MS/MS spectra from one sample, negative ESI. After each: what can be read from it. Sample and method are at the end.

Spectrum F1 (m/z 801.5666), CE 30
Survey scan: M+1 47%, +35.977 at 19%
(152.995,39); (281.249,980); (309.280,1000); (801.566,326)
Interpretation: Likely formula C44H83O10P ([M-H]-, ion C44H82O10P-). Likely class: Glycerophospholipids. (p = 0.97). RT = 4.7 min.
Peak assignments: 281.249 C18H33O2- | 309.280 C20H37O2- | 801.566 C44H82O10P- precursor

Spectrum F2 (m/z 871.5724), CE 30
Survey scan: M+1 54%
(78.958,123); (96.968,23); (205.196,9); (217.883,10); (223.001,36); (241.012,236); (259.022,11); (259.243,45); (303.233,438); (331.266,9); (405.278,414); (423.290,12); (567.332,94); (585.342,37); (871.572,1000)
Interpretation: Ion formula C47H84O12P-; adduct and structure open. Likely class: Glycerophospholipids. (p = 1.00). RT = 4.7 min.
Peak assignments: 223.001 C6H8O7P- | 241.012 C6H10O8P- | 259.243 C19H31- | 303.233 C20H31O2- | 405.278 C21H42O5P- | 567.332 C27H52O10P- | 585.342 C27H54O11P- | 871.572 C47H84O12P- precursor

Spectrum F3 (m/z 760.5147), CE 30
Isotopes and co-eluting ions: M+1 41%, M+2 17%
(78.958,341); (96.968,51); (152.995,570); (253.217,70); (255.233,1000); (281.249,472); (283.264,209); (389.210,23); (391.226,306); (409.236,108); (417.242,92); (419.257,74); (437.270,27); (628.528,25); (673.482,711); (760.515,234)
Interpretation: PS 16:0_18:1, C40H76NO10P, [M-H]-; phosphatidylserine by its class-specific fragments. Chain lengths come from the fragments; sn-positions and double-bond positions are open. RT = 4.7 min.
Peak assignments: 152.995 C3H6O5P- | 253.217 C16H29O2- | 255.233 C16H31O2- | 281.249 C18H33O2- | 283.264 C18H35O2- | 391.226 C19H36O6P- | 409.236 C19H38O7P- | 417.242 C21H38O6P- | 419.257 C21H40O6P- | 673.482 C37H70O8P- (loss of C3H5NO2) | 760.515 C40H75NO10P- precursor

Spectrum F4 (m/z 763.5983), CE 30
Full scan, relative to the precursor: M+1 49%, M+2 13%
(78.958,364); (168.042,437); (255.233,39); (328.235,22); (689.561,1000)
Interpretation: Ion formula C41H84N2O8P-; adduct and structure open. Likely class: Sphingolipids. (p = 1.00). RT = 4.8 min.
Peak assignments: 168.042 C4H11NO4P- | 689.561 C38H78N2O6P- (loss of C3H6O2)

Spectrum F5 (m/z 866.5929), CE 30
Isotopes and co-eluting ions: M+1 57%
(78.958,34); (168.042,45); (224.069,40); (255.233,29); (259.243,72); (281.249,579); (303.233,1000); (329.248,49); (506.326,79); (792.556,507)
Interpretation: Lipid: PC 18:1_20:4 (C46H82NO8P, [M+CH3COO]-). RT = 4.9 min.
Peak assignments: 168.042 C4H11NO4P- | 224.069 C7H15NO5P- | 259.243 C19H31- | 281.249 C18H33O2- | 303.233 C20H31O2- | 329.248 C22H33O2- | 506.326 C25H49NO7P- | 792.556 C45H79NO8P- (loss of C3H6O2)

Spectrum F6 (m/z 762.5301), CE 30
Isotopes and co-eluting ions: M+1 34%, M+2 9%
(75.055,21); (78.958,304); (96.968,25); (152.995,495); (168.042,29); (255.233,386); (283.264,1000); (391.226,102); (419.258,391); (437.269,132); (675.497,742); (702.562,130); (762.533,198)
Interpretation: Lipid: PS 16:0_18:0 (C40H78NO10P, [M-H]-). RT = 4.9 min.
Peak assignments: 152.995 C3H6O5P- | 255.233 C16H31O2- | 283.264 C18H35O2- | 391.226 C19H36O6P- | 419.258 C21H40O6P- | 675.497 C37H72O8P- (loss of C3H5NO2) | 762.533 C40H77NO10P- precursor

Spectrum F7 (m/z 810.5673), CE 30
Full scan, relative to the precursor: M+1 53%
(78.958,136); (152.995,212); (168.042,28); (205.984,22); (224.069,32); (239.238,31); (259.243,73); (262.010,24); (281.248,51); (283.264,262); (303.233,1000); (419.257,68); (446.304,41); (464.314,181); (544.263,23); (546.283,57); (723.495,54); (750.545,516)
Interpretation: Likely formula C44H80NO7P ([M+HCOO]-, ion C45H81NO9P-). Likely class: Glycerophospholipids. (p = 0.97). RT = 5.1 min.
Peak assignments: 152.995 C3H6O5P- | 259.243 C19H31- | 281.248 C18H33O2- | 283.264 C18H35O2- | 303.233 C20H31O2- | 419.257 C21H40O6P- | 446.304 C23H45NO5P- | 464.314 C23H47NO6P- | 546.283 C26H45NO9P- | 723.495 C41H72O8P- (loss of C4H9NO) | 750.545 C43H77NO7P- (loss of C2H4O2)

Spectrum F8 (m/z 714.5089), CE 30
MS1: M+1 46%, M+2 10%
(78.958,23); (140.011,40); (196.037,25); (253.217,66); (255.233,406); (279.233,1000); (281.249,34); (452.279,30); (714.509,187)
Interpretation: Fragments are those of a phosphatidylethanolamine. Mass fits PE 16:0_18:2, C39H74NO8P, as [M-H]-. RT = 5.1 min.
Peak assignments: 253.217 C16H29O2- | 255.233 C16H31O2- | 279.233 C18H31O2- | 714.509 C39H73NO8P- precursor

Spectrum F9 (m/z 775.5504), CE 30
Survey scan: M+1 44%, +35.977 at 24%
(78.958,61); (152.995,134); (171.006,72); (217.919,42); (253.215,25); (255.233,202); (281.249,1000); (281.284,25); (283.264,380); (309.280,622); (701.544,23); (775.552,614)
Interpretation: phosphatidylglycerol (or its isomer BMP); PG 36:1; C42H81O10P; [M-H]-. RT = 5.1 min.
Peak assignments: 152.995 C3H6O5P- | 171.006 C3H8O6P- | 255.233 C16H31O2- | 281.249 C18H33O2- | 283.264 C18H35O2- | 309.280 C20H37O2- | 775.552 C42H80O10P- precursor

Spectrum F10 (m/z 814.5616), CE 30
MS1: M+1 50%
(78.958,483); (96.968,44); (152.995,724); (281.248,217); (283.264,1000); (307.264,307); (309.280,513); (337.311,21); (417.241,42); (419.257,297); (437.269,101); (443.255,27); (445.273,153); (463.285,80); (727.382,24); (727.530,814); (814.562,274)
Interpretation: PS 38:2, C44H82NO10P, [M-H]-; phosphatidylserine by its class-specific fragments. Sum composition; the individual chains are not resolved. RT = 5.1 min.
Peak assignments: 152.995 C3H6O5P- | 281.248 C18H33O2- | 283.264 C18H35O2- | 307.264 C20H35O2- | 309.280 C20H37O2- | 417.241 C21H38O6P- | 419.257 C21H40O6P- | 437.269 C28H37O4- | 445.273 C23H42O6P- | 727.530 C41H76O8P- (loss of C3H5NO2) | 814.562 C44H81NO10P- precursor

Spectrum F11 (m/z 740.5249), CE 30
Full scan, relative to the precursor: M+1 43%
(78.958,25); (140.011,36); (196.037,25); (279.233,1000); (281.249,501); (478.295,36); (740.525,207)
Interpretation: Lipid: PE 18:1_18:2 (C41H76NO8P, [M-H]-). RT = 5.1 min.
Peak assignments: 279.233 C18H31O2- | 281.249 C18H33O2- | 740.525 C41H75NO8P- precursor

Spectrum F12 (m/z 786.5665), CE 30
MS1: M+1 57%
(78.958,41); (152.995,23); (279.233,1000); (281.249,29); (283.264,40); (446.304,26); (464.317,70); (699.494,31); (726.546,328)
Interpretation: [M+HCOO]- of PC O-34:3, C42H80NO7P. (p = 0.98). RT = 5.2 min.
Peak assignments: 279.233 C18H31O2- | 283.264 C18H35O2- | 726.546 C41H77NO7P- (loss of C2H4O2)

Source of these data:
Sample origin: Homo sapiens
Mass spectrometer: Thermo Q Exactive HF hybrid Orbitrap
Sample: method: reversed phase C18, negative mode; genotype: wild type; mass range: lowmz; treatment: fatty acid supplementation; material: iPSC-derived cardiomyocytes; time: 12 days
Study: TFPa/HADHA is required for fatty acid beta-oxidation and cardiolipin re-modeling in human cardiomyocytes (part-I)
